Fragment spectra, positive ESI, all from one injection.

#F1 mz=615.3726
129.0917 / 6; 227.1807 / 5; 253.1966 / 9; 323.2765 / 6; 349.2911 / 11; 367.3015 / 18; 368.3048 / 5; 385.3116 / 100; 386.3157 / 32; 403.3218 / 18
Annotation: Unknown. Elutes at 4.7 min.

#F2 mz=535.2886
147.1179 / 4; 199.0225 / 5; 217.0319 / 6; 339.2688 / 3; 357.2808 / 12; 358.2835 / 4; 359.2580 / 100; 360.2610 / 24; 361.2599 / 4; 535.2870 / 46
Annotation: Level 3: related to the [M+Na]+ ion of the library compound, CC(CCC(=O)O)C1CCC2C3CCC4CC(OC5OC(C(=O)O)C(O)C(O)C5O)CCC4(C)C3CC(O)C12C, with -C3H4O (-56.0262 Da). So [M+Na]+ of C27H44O9. Treat the relationship as a lead only. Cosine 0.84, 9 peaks. Elutes at 4.8 min.
Peak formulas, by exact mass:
- 147.1179 C11H15+
- 199.0225 C6H8NaO6+
- 359.2580 C21H36NaO3+
- 535.2870 precursor

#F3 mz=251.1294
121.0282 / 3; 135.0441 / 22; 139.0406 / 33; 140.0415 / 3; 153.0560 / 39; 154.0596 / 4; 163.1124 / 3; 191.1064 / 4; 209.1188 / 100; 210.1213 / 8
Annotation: Likely formula C14H18O4 ([M+H]+, ion C14H19O4+). Elutes at 4.8 min.
Peak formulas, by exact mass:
- 135.0441 C8H7O2+
- 139.0406 C7H7O3+
- 153.0560 C8H9O3+
- 209.1188 C12H17O3+

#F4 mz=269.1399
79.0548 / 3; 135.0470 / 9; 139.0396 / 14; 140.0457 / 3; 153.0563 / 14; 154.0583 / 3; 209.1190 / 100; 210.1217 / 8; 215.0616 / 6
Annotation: Likely formula C14H20O5 ([M+H]+, ion C14H21O5+). Elutes at 4.8 min.
Peak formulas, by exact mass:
- 139.0396 C7H7O3+
- 153.0563 C8H9O3+
- 209.1190 C12H17O3+
Possible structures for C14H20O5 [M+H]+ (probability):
- CCCCCc1oc(CCC(=O)O)c(C(=O)O)c1C (58%)
- none of these (42%)

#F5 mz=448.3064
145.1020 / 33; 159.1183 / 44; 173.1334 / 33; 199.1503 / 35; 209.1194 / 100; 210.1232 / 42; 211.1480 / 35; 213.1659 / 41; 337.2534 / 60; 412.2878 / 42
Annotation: Composition C26H42NO5+; not identified further. Class: Steroids and steroid derivatives. Elutes at 4.8 min.
Peak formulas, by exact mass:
- 145.1020 C11H13+
- 159.1183 C12H15+
- 173.1334 C13H17+
- 199.1503 C15H19+
- 209.1194 C12H17O3+
- 213.1659 C16H21+
- 337.2534 C24H33O+
- 412.2878 C26H38NO3+

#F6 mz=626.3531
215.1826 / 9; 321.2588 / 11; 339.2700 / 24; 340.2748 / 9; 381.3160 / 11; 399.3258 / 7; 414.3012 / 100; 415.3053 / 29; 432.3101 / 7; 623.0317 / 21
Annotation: Likely formula C32H51NO11 ([M+H]+, ion C32H52NO11+). Class: Steroids and steroid derivatives. Elutes at 4.9 min.
Peak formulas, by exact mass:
- 321.2588 C24H33+
- 339.2700 C24H35O+
- 381.3160 C27H41O+
- 414.3012 C26H40NO3+
Possible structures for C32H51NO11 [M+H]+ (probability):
- Glycochenodeoxycholic acid 3-glucuronide, CC(CCC(=O)NCC(=O)O)C1CCC2C3C(O)CC4CC(OC5OC(C(=O)O)C(O)C(O)C5O)CCC4(C)C3CCC12C (23%)
- CC(CCC(=O)NCC(=O)O)C1CCC2C3CCC4CC(OC5OC(C(=O)O)C(O)C(O)C5O)CCC4(C)C3CC(O)C12C (in silico) (13%)
- none of these (64%)

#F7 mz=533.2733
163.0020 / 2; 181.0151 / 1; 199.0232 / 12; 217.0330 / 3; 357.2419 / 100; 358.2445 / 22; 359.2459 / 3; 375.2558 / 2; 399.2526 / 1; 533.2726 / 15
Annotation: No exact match. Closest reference: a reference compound, CC(CCC(=O)O)C1CCC2C3CCC4CC(OC5OC(C(=O)O)C(O)C(O)C5O)CCC4(C)C3CC(O)C12C ([M+Na]+ 591.3140), shifted by -58.0419 (-C3H6O). Likely C27H42O9, observed as [M+Na]+. The formula is firmer than the structure. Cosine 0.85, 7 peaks. Elutes at 5.0 min.
Peak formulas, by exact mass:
- 163.0020 C6H4NaO4+
- 199.0232 C6H8NaO6+
- 217.0330 C6H10NaO7+
- 357.2419 C21H34NaO3+
- 399.2526 C23H36NaO4+
- 533.2726 precursor

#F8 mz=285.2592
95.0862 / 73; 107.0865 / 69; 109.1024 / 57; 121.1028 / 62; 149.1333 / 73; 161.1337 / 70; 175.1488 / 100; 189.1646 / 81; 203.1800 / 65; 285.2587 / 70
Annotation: Composition C21H33+; not identified further. Class: Steroids and steroid derivatives. Elutes at 5.1 min.
Peak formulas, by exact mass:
- 95.0862 C7H11+
- 107.0865 C8H11+
- 109.1024 C8H13+
- 121.1028 C9H13+
- 149.1333 C11H17+
- 161.1337 C12H17+
- 175.1488 C13H19+
- 189.1646 C14H21+
- 203.1800 C15H23+
- 285.2587 precursor
Possible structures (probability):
- pregnanediol, CC(O)C1CCC2C3CCC4CC(O)CCC4(C)C3CCC12C as [M+H-2H2O]+ (45%)
- 5alpha-pregnene-3beta-ol, C=CC1CCC2C3CCC4CC(O)CCC4(C)C3CCC12C as [M+H-H2O]+ (4%)
- none of these (51%)

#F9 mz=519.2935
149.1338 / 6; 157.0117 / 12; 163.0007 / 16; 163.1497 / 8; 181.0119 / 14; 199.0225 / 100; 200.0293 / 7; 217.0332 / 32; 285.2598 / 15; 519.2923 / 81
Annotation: Unassigned. Elutes at 5.1 min.

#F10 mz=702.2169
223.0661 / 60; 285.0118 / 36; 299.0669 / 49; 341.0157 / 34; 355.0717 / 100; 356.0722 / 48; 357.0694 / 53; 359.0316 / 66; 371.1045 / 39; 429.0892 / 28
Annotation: Unassigned. Elutes at 9.6 min.

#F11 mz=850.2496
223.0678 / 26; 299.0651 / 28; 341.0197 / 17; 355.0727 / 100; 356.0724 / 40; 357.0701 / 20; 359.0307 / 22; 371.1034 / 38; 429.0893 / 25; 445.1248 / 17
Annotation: Unknown. Elutes at 10.5 min.

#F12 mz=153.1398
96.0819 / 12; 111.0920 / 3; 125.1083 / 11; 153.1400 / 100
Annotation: Composition C9H17N2+; not identified further. Class: Azepanes. Elutes at 12.1 min.
Peak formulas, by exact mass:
- 96.0819 C6H10N+
- 111.0920 C6H11N2+
- 125.1083 C7H13N2+
- 153.1400 precursor

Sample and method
Sample origin: Homo sapiens
Instrument: maXis
Preparation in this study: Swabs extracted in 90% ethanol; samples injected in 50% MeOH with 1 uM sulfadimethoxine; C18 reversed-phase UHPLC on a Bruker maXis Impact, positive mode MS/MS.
Method: C18 RP-UHPLC, positive, Bruker maXis Impact
Clinical group: pregnant
Treatment: before probiotic supplement
Material: urine
Study: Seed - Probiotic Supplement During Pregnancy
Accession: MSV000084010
